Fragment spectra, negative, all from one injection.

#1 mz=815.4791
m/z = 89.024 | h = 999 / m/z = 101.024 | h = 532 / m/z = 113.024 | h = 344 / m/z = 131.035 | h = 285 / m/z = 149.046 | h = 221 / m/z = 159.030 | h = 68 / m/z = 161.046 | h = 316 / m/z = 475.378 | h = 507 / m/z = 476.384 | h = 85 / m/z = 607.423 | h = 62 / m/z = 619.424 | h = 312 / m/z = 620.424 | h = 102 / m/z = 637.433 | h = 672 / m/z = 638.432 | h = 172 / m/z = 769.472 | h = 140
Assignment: Peaks explained: 637.433 C36H61O9-, 619.424 C36H59O8-, 475.378 C30H51O4-, 113.024 C5H5O3-, 101.024 C4H5O3-, 89.024 C3H5O3-. Ion formula C42H71O15-; adduct and structure open.

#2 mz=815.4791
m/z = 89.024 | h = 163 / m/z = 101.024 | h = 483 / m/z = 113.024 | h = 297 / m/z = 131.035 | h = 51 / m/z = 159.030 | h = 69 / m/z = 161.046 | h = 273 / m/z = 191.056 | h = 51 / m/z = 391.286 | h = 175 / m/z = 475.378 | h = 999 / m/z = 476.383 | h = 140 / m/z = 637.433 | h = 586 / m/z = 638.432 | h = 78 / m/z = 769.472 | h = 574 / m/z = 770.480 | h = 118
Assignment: Fragments: 637.433 C36H61O9-, 475.378 C30H51O4-. Ion formula C42H71O15-; adduct and structure open.

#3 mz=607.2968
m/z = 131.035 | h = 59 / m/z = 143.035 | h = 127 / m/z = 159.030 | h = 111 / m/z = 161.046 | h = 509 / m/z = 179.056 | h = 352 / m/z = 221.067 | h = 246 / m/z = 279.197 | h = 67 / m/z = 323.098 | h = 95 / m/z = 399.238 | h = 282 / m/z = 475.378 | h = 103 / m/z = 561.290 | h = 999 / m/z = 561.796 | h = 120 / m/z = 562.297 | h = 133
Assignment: Peaks explained: 561.290 C27H45O12-, 399.238 C21H35O7-. Ion formula C28H47O14-; adduct and structure open.

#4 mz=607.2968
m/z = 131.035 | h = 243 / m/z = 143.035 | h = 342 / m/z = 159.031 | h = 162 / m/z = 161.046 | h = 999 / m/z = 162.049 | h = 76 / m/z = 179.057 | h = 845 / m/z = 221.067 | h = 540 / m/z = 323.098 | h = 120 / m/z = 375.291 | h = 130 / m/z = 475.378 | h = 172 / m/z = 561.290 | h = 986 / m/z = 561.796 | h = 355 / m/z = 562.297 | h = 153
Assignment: Fragment formulas: 561.290 C27H45O12-, 375.291 C24H39O3-. Ion formula C28H47O14-; adduct and structure open.

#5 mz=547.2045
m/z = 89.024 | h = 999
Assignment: Ion formula C24H35O14-; adduct and structure open.
